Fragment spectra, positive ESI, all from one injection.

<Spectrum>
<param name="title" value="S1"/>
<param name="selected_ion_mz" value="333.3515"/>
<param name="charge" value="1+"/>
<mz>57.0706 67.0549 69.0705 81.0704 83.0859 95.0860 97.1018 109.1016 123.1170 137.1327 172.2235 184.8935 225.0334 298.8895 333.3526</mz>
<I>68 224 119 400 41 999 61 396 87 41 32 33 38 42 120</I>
<ion>"C4H9+" "C5H7+" "C5H9+" "C6H9+" "C6H11+" "C7H11+" "C7H13+" "C8H13+" "C9H15+" "C10H17+" "" "" "" "" "precursor"</ion>
</Spectrum>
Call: The ion is C24H45+. Eluted at 6.7 min.

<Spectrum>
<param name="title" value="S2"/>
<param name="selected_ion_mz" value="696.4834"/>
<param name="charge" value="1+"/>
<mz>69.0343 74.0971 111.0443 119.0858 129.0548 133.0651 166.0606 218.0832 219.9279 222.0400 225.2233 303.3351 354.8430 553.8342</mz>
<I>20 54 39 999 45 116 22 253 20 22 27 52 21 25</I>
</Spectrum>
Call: Unassigned. Eluted at 6.8 min.

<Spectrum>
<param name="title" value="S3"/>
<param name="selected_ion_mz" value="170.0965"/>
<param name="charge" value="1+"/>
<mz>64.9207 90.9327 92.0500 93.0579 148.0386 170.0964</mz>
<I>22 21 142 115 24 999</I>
<ion>"" "" "C6H6N+ (C6H6 lost)" "C6H7N+•" "" "precursor"</ion>
</Spectrum>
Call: The ion is C12H12N+. Likely class: Benzene and substituted derivatives. Eluted at 6.8 min.

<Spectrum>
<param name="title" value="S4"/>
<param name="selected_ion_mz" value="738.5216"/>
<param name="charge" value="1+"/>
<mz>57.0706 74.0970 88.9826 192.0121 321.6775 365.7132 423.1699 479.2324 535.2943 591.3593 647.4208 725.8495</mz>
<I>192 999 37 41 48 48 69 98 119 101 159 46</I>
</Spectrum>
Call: Not annotated. Eluted at 6.9 min.

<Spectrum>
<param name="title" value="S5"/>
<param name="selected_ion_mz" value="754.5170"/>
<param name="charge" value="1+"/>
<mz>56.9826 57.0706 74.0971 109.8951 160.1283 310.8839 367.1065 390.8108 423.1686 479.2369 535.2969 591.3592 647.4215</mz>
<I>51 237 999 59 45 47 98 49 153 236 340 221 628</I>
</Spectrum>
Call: Unknown. Eluted at 7.2 min.

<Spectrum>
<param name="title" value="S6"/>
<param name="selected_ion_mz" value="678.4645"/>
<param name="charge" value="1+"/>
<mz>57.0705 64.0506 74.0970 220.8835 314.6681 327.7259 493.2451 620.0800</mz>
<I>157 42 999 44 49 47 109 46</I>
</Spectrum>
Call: No confident match or formula. Eluted at 7.3 min.

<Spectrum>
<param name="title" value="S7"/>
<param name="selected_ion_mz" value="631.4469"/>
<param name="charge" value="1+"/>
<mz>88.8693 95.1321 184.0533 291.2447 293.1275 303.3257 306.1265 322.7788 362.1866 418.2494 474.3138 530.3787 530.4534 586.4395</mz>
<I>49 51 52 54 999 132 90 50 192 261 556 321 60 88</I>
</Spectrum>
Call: No confident match or formula. Eluted at 7.6 min.

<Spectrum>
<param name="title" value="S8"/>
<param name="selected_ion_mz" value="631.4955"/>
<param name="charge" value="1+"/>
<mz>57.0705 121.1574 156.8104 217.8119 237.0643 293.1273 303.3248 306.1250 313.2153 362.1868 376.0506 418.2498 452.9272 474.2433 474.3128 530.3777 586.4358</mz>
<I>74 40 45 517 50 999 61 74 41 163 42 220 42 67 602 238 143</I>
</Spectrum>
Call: Unknown. Eluted at 7.6 min.

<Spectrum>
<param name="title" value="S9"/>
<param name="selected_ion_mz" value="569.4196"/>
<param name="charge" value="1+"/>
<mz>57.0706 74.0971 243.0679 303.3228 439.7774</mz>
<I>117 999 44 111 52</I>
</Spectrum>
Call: No confident match or formula. Eluted at 7.6 min.

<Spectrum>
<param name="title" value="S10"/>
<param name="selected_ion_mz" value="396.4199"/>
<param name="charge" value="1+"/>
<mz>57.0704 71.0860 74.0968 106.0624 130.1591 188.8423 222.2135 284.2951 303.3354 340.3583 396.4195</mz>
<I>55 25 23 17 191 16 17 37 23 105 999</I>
<ion>"C4H9+" "C5H11+" "C4H12N+" "" "C8H20N+" "" "" "C18H38NO+" "" "C22H46NO+ (C4H8 lost)" "precursor"</ion>
</Spectrum>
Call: C26H54NO+; most likely C26H53NO as [M+H]+. No structure assigned. Likely class: Fatty Acyls. Eluted at 7.6 min.
Ranked candidates for C26H53NO [M+H]+: 35% N,N-dibutyloctadecanamide, CCCCCCCCCCCCCCCCCC(=O)N(CCCC)CCCC; 7% N,N-bis(2-methylpropyl)octadecanamide, CCCCCCCCCCCCCCCCCC(=O)N(CC(C)C)CC(C)C; 58% something else

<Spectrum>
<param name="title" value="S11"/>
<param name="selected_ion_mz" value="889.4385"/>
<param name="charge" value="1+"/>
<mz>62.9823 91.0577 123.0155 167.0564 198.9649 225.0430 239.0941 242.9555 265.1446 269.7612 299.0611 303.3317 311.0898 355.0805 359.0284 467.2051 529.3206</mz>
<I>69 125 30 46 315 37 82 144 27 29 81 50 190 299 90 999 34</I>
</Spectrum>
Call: Not annotated. Eluted at 7.9 min.

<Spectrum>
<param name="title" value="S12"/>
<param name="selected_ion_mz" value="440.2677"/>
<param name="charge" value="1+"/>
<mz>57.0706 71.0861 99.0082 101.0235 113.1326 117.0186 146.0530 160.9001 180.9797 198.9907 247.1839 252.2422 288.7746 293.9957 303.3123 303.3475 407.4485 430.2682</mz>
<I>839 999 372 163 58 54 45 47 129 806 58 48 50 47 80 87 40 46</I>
<ion>"C4H9+ from *CCCC" "C5H11+" "C4H3O3+" "C4H5O3+" "" "C4H5O4+" "" "" "C4H5O6S+" "C4H7O7S+" "" "" "" "" "" "" "" ""</ion>
</Spectrum>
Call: Neutral formula C20H38O7S ([M+NH4]+); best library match Docusate, SMILES CCC(CCCC)COC(=O)C(CC(=O)OCC(CC)CCCC)S(=O)(=O)O. Compound class: Lipids and lipid-like molecules / Fatty Acyls. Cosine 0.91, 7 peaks. Eluted at 8.0 min.

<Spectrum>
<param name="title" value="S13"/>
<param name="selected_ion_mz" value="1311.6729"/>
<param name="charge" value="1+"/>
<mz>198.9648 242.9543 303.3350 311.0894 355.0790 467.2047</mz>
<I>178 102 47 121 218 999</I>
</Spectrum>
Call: Unknown. Eluted at 8.2 min.

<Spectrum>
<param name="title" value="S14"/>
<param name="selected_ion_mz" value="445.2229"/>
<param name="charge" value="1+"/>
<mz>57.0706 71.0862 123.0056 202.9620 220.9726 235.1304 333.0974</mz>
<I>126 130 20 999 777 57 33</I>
<ion>"C4H9+ from *CCCC" "C5H11+" "" "C4H4NaO6S+" "C4H6NaO7S+" "C12H20NaO3+" ""</ion>
</Spectrum>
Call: C20H38O7S, seen as [M+Na]+; assigned to Docusate, CCCCC(CC)COC(=O)CC(C(=O)OCC(CC)CCCC)S(=O)(=O)O. Likely class: Fatty Acyls. Eluted at 8.2 min.
Ranked candidates for C20H38O7S [M+Na]+: 90% Docusate, CCCCC(CC)COC(=O)CC(C(=O)OCC(CC)CCCC)S(=O)(=O)O; 10% something else

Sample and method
Organisms in the study include: Botrytis cinerea, Bacillus subtilis
Acquired on: Q Exactive HF
Preparation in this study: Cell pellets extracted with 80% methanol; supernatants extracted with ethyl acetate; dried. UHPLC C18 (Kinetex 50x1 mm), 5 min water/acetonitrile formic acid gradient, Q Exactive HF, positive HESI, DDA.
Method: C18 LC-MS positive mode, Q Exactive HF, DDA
Study: Botrytis-Bacillus - Interaction
Accession: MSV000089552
